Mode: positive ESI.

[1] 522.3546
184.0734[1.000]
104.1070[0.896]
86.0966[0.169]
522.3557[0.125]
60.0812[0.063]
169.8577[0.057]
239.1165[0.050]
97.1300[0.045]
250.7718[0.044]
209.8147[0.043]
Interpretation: [M+H]+ of LPC 18:1, C26H52NO7P (rule-based lipid annotation). The chain is known only by its carbons and double bonds. RT = 321 s.
Annotated peaks: 60.0812 C3H10N+; 86.0966 C5H12N+; 104.1070 C5H14NO+; 184.0734 C5H15NO4P+; 522.3557 C26H53NO7P+ (precursor)

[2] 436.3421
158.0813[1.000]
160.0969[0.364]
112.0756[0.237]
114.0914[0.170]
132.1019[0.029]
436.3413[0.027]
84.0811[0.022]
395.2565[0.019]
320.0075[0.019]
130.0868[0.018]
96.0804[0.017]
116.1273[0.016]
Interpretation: Ion formula probably C26H46NO4+. Confidence 0.81. RT = 323 s.
Annotated peaks: 112.0756 C6H10NO+; 114.0914 C6H12NO+; 158.0813 C7H12NO3+; 160.0969 C7H14NO3+; 436.3413 C26H46NO4+ (precursor)

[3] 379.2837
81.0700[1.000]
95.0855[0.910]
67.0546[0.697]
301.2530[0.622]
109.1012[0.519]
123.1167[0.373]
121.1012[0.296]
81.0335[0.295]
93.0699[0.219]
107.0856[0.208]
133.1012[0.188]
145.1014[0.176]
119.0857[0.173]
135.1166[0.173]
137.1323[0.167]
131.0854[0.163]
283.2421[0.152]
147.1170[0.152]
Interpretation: Level 3: related to MG 18:3, with +C2H2 (+26.0157 Da). So [M+H]+ of C23H38O4. The scaffold is a hypothesis. RT = 324 s.
Annotated peaks: 67.0546 C5H7+; 81.0700 C6H9+; 93.0699 C7H9+; 95.0855 C7H11+; 107.0856 C8H11+; 109.1012 C8H13+; 119.0857 C9H11+; 121.1012 C9H13+; 123.1167 C9H15+; 131.0854 C10H11+; 133.1012 C10H13+; 135.1166 C10H15+; 137.1323 C10H17+; 145.1014 C11H13+; 147.1170 C11H15+

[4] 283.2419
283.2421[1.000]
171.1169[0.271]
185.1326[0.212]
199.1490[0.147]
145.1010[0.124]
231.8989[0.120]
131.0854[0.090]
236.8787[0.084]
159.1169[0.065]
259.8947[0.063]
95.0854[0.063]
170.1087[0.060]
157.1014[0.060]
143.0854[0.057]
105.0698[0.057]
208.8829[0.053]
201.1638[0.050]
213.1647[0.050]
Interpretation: Ion formula C21H31+; adduct and structure open. Confidence 0.99. RT = 326 s.
Annotated peaks: 95.0854 C7H11+; 105.0698 C8H9+; 131.0854 C10H11+; 143.0854 C11H11+; 145.1010 C11H13+; 157.1014 C12H13+; 159.1169 C12H15+; 170.1087 C13H14+•; 171.1169 C13H15+; 185.1326 C14H17+; 199.1490 C15H19+; 201.1638 C15H21+; 213.1647 C16H21+; 283.2421 C21H31+ (precursor)

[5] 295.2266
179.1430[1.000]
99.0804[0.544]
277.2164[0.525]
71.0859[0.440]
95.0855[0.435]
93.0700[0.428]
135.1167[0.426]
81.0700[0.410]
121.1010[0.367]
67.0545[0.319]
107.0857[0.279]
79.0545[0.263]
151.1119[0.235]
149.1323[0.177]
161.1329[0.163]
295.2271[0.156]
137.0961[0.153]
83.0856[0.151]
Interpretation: Lipid FA 18:3;O (C18H30O3, [M+H]+), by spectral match. Class: fatty acid. RT = 328 s.
Annotated peaks: 67.0545 C5H7+; 71.0859 C5H11+; 79.0545 C6H7+; 81.0700 C6H9+; 83.0856 C6H11+; 93.0700 C7H9+; 95.0855 C7H11+; 99.0804 C6H11O+; 107.0857 C8H11+; 121.1010 C9H13+; 135.1167 C10H15+; 137.0961 C9H13O+; 149.1323 C11H17+; 151.1119 C10H15O+; 161.1329 C12H17+; 179.1430 C12H19O+; 277.2164 C18H29O2+; 295.2271 C18H31O3+ (precursor)

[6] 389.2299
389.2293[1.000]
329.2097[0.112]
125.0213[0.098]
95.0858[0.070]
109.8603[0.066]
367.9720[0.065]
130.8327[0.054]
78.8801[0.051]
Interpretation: Ion formula C21H34NaO5+; adduct and structure open. Confidence 0.91. RT = 333 s.
Annotated peaks: 95.0858 C7H11+; 125.0213 C4H6NaO3+; 329.2097 C19H30NaO3+; 389.2293 C21H34NaO5+ (precursor)

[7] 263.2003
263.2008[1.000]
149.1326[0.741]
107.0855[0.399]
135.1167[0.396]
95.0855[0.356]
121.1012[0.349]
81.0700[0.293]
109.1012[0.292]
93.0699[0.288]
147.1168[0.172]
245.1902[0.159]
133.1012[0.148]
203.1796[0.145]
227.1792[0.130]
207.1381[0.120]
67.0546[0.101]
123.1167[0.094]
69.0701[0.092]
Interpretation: Ion formula C17H27O2+; adduct and structure open. Confidence 1.00. RT = 338 s.
Annotated peaks: 67.0546 C5H7+; 69.0701 C5H9+; 81.0700 C6H9+; 93.0699 C7H9+; 95.0855 C7H11+; 107.0855 C8H11+; 109.1012 C8H13+; 121.1012 C9H13+; 123.1167 C9H15+; 133.1012 C10H13+; 135.1167 C10H15+; 147.1168 C11H15+; 149.1326 C11H17+; 203.1796 C15H23+; 207.1381 C13H19O2+; 227.1792 C17H23+; 245.1902 C17H25O+; 263.2008 C17H27O2+ (precursor)

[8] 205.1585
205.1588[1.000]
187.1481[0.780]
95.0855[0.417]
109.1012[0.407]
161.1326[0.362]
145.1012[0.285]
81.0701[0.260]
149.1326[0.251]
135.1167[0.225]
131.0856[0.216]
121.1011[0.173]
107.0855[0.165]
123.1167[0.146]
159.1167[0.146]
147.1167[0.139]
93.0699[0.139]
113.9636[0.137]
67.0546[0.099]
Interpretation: Ion formula C14H21O+; adduct and structure open. Confidence 1.00. RT = 338 s.
Annotated peaks: 67.0546 C5H7+; 81.0701 C6H9+; 93.0699 C7H9+; 95.0855 C7H11+; 107.0855 C8H11+; 109.1012 C8H13+; 121.1011 C9H13+; 123.1167 C9H15+; 131.0856 C10H11+; 135.1167 C10H15+; 145.1012 C11H13+; 147.1167 C11H15+; 149.1326 C11H17+; 159.1167 C12H15+; 161.1326 C12H17+; 187.1481 C14H19+; 205.1588 C14H21O+ (precursor)

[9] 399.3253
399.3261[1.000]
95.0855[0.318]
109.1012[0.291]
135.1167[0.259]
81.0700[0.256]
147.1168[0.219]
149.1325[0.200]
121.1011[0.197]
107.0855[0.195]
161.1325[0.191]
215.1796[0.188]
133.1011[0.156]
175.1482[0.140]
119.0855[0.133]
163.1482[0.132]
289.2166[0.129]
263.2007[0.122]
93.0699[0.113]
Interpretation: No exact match. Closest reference: ChenoDeoxyCholic acid, CC(CCC(=O)O)C1CCC2C3C(O)CC4CC(O)CCC4(C)C3CCC12C ([M+H-2H2O]+ 357.2788), shifted by +42.0470 (+C3H6). Ion formula C27H43O2+. RT = 339 s.
Annotated peaks: 81.0700 C6H9+; 93.0699 C7H9+; 95.0855 C7H11+; 107.0855 C8H11+; 109.1012 C8H13+; 119.0855 C9H11+; 121.1011 C9H13+; 133.1011 C10H13+; 135.1167 C10H15+; 147.1168 C11H15+; 149.1325 C11H17+; 161.1325 C12H17+; 163.1482 C12H19+; 175.1482 C13H19+; 215.1796 C16H23+; 263.2007 C17H27O2+; 289.2166 C19H29O2+; 399.3261 C27H43O2+ (precursor)

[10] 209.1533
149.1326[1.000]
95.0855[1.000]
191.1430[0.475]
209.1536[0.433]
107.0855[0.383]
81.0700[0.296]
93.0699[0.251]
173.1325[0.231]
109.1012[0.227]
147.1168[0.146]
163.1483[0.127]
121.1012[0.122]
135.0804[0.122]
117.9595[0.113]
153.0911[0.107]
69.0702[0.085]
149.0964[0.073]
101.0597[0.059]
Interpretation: Ion formula C13H21O2+; adduct and structure open. Confidence 1.00. RT = 339 s.
Annotated peaks: 69.0702 C5H9+; 81.0700 C6H9+; 93.0699 C7H9+; 95.0855 C7H11+; 101.0597 C5H9O2+; 107.0855 C8H11+; 109.1012 C8H13+; 121.1012 C9H13+; 135.0804 C9H11O+; 147.1168 C11H15+; 149.0964 C10H13O+; 149.1326 C11H17+; 153.0911 C9H13O2+; 163.1483 C12H19+; 173.1325 C13H17+; 191.1430 C13H19O+; 209.1536 C13H21O2+ (precursor)

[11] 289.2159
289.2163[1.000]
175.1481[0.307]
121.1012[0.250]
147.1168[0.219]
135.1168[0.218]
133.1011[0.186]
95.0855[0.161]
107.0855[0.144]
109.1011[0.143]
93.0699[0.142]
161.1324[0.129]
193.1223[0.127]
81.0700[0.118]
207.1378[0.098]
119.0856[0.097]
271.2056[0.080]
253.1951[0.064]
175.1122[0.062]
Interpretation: Ion formula C19H29O2+; adduct and structure open. Confidence 1.00. RT = 340 s.
Annotated peaks: 81.0700 C6H9+; 93.0699 C7H9+; 95.0855 C7H11+; 107.0855 C8H11+; 109.1011 C8H13+; 119.0856 C9H11+; 121.1012 C9H13+; 133.1011 C10H13+; 135.1168 C10H15+; 147.1168 C11H15+; 161.1324 C12H17+; 175.1122 C12H15O+; 175.1481 C13H19+; 193.1223 C12H17O2+; 207.1378 C13H19O2+; 253.1951 C19H25+; 271.2056 C19H27O+; 289.2163 C19H29O2+ (precursor)

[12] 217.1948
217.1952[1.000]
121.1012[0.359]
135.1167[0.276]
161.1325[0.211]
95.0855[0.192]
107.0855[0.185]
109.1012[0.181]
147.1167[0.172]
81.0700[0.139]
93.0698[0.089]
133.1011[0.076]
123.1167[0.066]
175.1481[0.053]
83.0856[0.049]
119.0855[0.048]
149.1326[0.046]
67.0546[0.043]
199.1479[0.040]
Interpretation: Ion formula C16H25+; adduct and structure open. Confidence 1.00. RT = 341 s.
Annotated peaks: 67.0546 C5H7+; 81.0700 C6H9+; 83.0856 C6H11+; 93.0698 C7H9+; 95.0855 C7H11+; 107.0855 C8H11+; 109.1012 C8H13+; 119.0855 C9H11+; 121.1012 C9H13+; 123.1167 C9H15+; 133.1011 C10H13+; 135.1167 C10H15+; 147.1167 C11H15+; 149.1326 C11H17+; 161.1325 C12H17+; 175.1481 C13H19+; 217.1952 C16H25+ (precursor)

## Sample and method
Sample origin: Homo sapiens
Acquired on: Q Exactive
Time: 14 days before diet
Treatment: Rox diet
Material: feces
Clinical group: rheumatoid arthritis
Project: Pilot Data - Human Rheumatoid arthritis
Repository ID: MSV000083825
